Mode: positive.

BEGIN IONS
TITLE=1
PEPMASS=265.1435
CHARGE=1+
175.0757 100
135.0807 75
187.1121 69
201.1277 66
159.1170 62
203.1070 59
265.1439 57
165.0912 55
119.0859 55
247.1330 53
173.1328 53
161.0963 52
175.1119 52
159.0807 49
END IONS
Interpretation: The ion is C15H21O4+. It comes off at 9.6 min.
Peak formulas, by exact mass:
  m/z 265.1439 C15H21O4+ (precursor)
  m/z 247.1330 C15H19O3+
  m/z 203.1070 C13H15O2+
  m/z 201.1277 C14H17O+
  m/z 187.1121 C13H15O+
  m/z 175.1119 C12H15O+
  m/z 175.0757 C11H11O2+
  m/z 173.1328 C13H17+
  m/z 165.0912 C10H13O2+
  m/z 161.0963 C11H13O+
  m/z 159.1170 C12H15+
  m/z 159.0807 C11H11O+
  m/z 135.0807 C9H11O+
  m/z 119.0859 C9H11+

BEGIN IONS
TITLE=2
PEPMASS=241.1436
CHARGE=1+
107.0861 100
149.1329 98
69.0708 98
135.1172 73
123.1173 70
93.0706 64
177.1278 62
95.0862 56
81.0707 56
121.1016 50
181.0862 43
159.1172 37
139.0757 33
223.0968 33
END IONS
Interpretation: Level 3: related to the [M+H-H2O]+ ion of 5-(6-Methyl-6-hydroxyheptyl)furan-2(5H)-one, CC(C)(O)CCCCCC1C=CC(=O)O1, with +CH2O2 (+46.0055 Da). That gives C13H21O4+. The scaffold is a hypothesis. It comes off at 9.6 min.
Peak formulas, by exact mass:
  m/z 181.0862 C10H13O3+
  m/z 177.1278 C12H17O+
  m/z 159.1172 C12H15+
  m/z 149.1329 C11H17+
  m/z 139.0757 C8H11O2+
  m/z 135.1172 C10H15+
  m/z 123.1173 C9H15+
  m/z 121.1016 C9H13+
  m/z 107.0861 C8H11+
  m/z 95.0862 C7H11+
  m/z 93.0706 C7H9+
  m/z 81.0707 C6H9+
  m/z 69.0708 C5H9+

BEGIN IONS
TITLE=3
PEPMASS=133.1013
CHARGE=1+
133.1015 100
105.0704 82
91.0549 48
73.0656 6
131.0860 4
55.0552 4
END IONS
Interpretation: The ion is C10H13+. It comes off at 9.6 min.
Peak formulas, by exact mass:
  m/z 133.1015 C10H13+ (precursor)
  m/z 105.0704 C8H9+
  m/z 91.0549 C7H7+
  m/z 55.0552 C4H7+

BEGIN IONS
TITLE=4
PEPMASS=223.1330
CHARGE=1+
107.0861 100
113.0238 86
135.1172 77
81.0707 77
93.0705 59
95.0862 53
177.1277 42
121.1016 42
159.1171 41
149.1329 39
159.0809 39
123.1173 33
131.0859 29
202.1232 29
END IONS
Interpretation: The ion is C13H19O3+. It comes off at 9.7 min.
Peak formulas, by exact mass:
  m/z 177.1277 C12H17O+
  m/z 159.1171 C12H15+
  m/z 159.0809 C11H11O+
  m/z 149.1329 C11H17+
  m/z 135.1172 C10H15+
  m/z 131.0859 C10H11+
  m/z 123.1173 C9H15+
  m/z 121.1016 C9H13+
  m/z 113.0238 C5H5O3+
  m/z 107.0861 C8H11+
  m/z 95.0862 C7H11+
  m/z 93.0705 C7H9+
  m/z 81.0707 C6H9+

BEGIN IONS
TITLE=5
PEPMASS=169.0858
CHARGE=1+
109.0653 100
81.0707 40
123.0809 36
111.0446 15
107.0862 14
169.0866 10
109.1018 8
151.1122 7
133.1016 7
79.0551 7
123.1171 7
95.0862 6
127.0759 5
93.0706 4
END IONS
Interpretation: The ion is C9H13O3+. Possibly formed in the source. It comes off at 9.7 min.
Peak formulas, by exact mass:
  m/z 169.0866 C9H13O3+ (precursor)
  m/z 127.0759 C7H11O2+
  m/z 123.0809 C8H11O+
  m/z 111.0446 C6H7O2+
  m/z 109.0653 C7H9O+
  m/z 107.0862 C8H11+
  m/z 95.0862 C7H11+
  m/z 93.0706 C7H9+
  m/z 81.0707 C6H9+
  m/z 79.0551 C6H7+

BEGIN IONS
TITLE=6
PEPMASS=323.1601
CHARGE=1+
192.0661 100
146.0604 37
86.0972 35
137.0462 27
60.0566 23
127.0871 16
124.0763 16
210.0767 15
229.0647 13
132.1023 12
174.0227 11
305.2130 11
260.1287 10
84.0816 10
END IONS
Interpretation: Ion C16H23N2O5+, likely [M+H]+ of C16H22N2O5; structure open. It comes off at 9.8 min.
Peak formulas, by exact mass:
  m/z 260.1287 C15H18NO3+
  m/z 210.0767 C10H12NO4+
  m/z 192.0661 C10H10NO3+
  m/z 146.0604 C9H8NO+
  m/z 132.1023 C6H14NO2+
  m/z 127.0871 C6H11N2O+
  m/z 124.0763 C7H10NO+
  m/z 86.0972 C5H12N+
  m/z 84.0816 C5H10N+

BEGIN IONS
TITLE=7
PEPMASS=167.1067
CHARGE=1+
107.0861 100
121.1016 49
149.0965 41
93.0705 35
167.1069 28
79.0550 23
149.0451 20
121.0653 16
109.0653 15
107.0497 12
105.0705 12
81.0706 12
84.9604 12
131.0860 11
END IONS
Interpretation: The ion is C10H15O2+. Possibly formed in the source. It comes off at 9.8 min.
Peak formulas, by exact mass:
  m/z 167.1069 C10H15O2+ (precursor)
  m/z 149.0965 C10H13O+
  m/z 131.0860 C10H11+
  m/z 121.1016 C9H13+
  m/z 121.0653 C8H9O+
  m/z 109.0653 C7H9O+
  m/z 107.0861 C8H11+
  m/z 107.0497 C7H7O+
  m/z 105.0705 C8H9+
  m/z 93.0705 C7H9+
  m/z 81.0706 C6H9+
  m/z 79.0550 C6H7+

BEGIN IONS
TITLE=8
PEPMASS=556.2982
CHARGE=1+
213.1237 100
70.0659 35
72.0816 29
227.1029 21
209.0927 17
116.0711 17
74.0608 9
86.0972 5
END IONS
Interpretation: Ion C25H42N5O9+, likely [M+H]+ of C25H41N5O9; structure open. Class: Polypeptides. It comes off at 9.8 min.
Candidates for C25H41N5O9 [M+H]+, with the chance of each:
  CC(=O)NC(C(=O)NC(C(=O)NC(C(=O)N1CCCC1C(=O)N1CCCC1C(=O)O)C(C)C)C(C)O)C(C)O (in silico) (20%)
  not listed (80%)
Peak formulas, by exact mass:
  m/z 227.1029 C10H15N2O4+
  m/z 213.1237 C10H17N2O3+
  m/z 209.0927 C10H13N2O3+
  m/z 116.0711 C5H10NO2+
  m/z 86.0972 C5H12N+
  m/z 74.0608 C3H8NO+
  m/z 72.0816 C4H10N+
  m/z 70.0659 C4H8N+

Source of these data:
Source: Mus musculus
Instrument: Q-Exactive
Study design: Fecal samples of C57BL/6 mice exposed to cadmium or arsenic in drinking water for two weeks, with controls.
Strain: C57BL/6
Method: nanoLC Q-Exactive positive DDA
Material: feces
Time: 2 weeks exposure
Medium: drinking water
Project: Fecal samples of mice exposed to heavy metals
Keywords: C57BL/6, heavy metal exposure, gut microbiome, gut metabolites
